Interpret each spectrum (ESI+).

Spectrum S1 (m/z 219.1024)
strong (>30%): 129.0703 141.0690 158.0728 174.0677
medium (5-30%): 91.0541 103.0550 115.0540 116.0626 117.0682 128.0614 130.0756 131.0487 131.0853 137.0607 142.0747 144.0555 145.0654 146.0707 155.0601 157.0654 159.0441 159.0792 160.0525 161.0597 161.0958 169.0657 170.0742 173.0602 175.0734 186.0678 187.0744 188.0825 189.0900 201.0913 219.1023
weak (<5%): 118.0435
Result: The ion is C13H15O3+. Estimated probability 1.00. Eluted at 3.9 min.
Peak assignments: 91.0541 = C7H7+ loss of C6H8O3 | 103.0550 = C8H7+ loss of C5H8O3 | 115.0540 = C9H7+ loss of C4H8O3 | 128.0614 = C10H8+• | 129.0703 = C10H9+ loss of C3H6O3 | 131.0487 = C9H7O+ loss of C4H8O2 | 131.0853 = C10H11+ loss of C3H4O3 | 141.0690 = C11H9+ loss of C2H6O3 | 145.0654 = C10H9O+ loss of C3H6O2 | 157.0654 = C11H9O+ loss of C2H6O2 | 158.0728 = C11H10O+• | 159.0441 = C10H7O2+ loss of C3H8O | 161.0597 = C10H9O2+ loss of C3H6O | 161.0958 = C11H13O+ loss of C2H2O2 | 169.0657 = C12H9O+ loss of CH6O2 | 173.0602 = C11H9O2+ loss of C2H6O | 174.0677 = C11H10O2+• | 186.0678 = C12H10O2+• | 188.0825 = C12H12O2+• | 201.0913 = C13H13O2+ loss of H2O | 219.1023 = C13H15O3+ (precursor)

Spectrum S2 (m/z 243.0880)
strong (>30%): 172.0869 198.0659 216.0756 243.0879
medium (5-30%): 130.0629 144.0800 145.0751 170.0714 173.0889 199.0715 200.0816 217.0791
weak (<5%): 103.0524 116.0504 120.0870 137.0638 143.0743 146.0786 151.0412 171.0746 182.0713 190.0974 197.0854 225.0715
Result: [M+H]+ of lumichrome (C12H10N4O2); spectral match. Cc1cc2nc3[nH]c(=O)[nH]c(=O)c3nc2cc1C. Compound class: Pteridines and derivatives. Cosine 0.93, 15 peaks. Eluted at 4.0 min.
Peak assignments: 145.0751 = C9H9N2+ loss of C3H2N2O2 | 170.0714 = C10H8N3+ loss of C2H3NO2 | 172.0869 = C10H10N3+ loss of C2HNO2 | 182.0713 = C11H8N3+ loss of CH3NO2 | 198.0659 = C11H8N3O+ loss of CH3NO | 200.0816 = C11H10N3O+ loss of HNCO | 243.0879 = C12H11N4O2+ (precursor)

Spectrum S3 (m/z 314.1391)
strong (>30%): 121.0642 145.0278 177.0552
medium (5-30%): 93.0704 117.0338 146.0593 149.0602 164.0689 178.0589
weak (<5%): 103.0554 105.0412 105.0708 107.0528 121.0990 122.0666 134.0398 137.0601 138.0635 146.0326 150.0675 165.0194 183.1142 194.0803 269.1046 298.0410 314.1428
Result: [M+H]+ of feruloyltyramine (C18H19NO4); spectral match. COc1cc(C=CC(=O)NCCc2ccc(O)cc2)ccc1O. (Benzenoids > Phenols). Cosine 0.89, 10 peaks. Eluted at 4.3 min.
Peak assignments: 93.0704 = C7H9+ | 117.0338 = C8H5O+ loss of C10H15NO3 | 121.0642 = C8H9O+ loss of C10H11NO3 | 145.0278 = C9H5O2+ loss of C9H15NO2 | 149.0602 = C9H9O2+ loss of C9H11NO2 | 177.0552 = C10H9O3+ feruloyl acylium

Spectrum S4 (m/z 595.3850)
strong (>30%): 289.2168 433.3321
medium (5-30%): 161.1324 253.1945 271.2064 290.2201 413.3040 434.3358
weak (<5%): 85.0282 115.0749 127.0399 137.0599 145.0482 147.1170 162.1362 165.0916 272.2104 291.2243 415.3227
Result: Ion C33H55O9+, likely [M+H]+ of C33H54O9; structure open. Likely class: Steroids and steroid derivatives. Estimated probability 0.93. Eluted at 4.7 min.
Peak assignments: 161.1324 = C12H17+ | 253.1945 = C19H25+ | 271.2064 = C19H27O+ | 289.2168 = C19H29O2+ | 413.3040 = C27H41O3+ loss of C6H14O6 | 433.3321 = C27H45O4+ loss of C6H10O5

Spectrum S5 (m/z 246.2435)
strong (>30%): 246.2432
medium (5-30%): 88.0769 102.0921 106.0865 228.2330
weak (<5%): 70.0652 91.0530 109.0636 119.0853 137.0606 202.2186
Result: The ion is C14H32NO2+. Estimated probability 1.00. Eluted at 5.0 min.
Peak assignments: 228.2330 = C14H30NO+ loss of H2O | 246.2432 = C14H32NO2+ (precursor)

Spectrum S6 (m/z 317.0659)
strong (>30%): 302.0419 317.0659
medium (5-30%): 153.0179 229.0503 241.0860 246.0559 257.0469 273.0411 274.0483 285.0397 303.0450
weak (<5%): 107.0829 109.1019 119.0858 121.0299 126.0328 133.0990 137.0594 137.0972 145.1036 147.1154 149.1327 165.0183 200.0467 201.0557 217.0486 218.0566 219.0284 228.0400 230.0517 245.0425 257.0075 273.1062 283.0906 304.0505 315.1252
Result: The ion is C16H13O7+. Likely class: Flavonoids. Estimated probability 1.00. Eluted at 5.0 min.
Peak assignments: 153.0179 = C7H5O4+ loss of C9H8O3 | 229.0503 = C13H9O4+ loss of C3H4O3 | 274.0483 = C14H10O6+• | 285.0397 = C15H9O6+ loss of CH4O | 302.0419 = C15H10O7+• | 317.0659 = C16H13O7+ (precursor)

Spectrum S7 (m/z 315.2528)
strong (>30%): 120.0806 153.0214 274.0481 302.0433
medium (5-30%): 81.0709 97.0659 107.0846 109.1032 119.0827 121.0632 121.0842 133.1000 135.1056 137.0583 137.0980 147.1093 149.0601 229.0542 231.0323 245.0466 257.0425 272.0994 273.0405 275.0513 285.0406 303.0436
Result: Not annotated. Eluted at 5.1 min.

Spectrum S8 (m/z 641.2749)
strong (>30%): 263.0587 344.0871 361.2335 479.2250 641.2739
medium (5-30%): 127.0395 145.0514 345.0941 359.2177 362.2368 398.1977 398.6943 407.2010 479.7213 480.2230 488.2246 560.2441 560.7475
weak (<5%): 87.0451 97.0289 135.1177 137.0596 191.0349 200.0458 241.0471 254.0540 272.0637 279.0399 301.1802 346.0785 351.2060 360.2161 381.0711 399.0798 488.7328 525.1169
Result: No annotation. Eluted at 6.0 min.

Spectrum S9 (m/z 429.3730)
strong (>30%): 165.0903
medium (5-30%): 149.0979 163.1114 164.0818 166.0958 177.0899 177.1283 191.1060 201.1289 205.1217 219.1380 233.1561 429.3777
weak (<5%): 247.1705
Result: The ion is C29H49O2+. Likely class: Prenol lipids. Estimated probability 0.98. Eluted at 13.2 min.
Peak assignments: 163.1114 = C11H15O+ | 165.0903 = C10H13O2+ | 177.1283 = C12H17O+ | 191.1060 = C12H15O2+ | 205.1217 = C13H17O2+ | 219.1380 = C14H19O2+ | 429.3777 = C29H49O2+ (precursor)
Ranked candidates for C29H48O2 [M+H]+: Cc1c(C)c2c(c(C)c1O)CCC(C)(C=CCC(C)CCCC(C)CCCC(C)C)O2: 0.26 | something else: 0.74

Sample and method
Source given for the study: food metagenome
MS platform: maXis
Material: food
Method: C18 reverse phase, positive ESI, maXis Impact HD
Extract: ethanol-water
Study: GFOP - Food - Plate1-26;28
Tags: Food, Global FoodOmics, GFOP, Beverage
MassIVE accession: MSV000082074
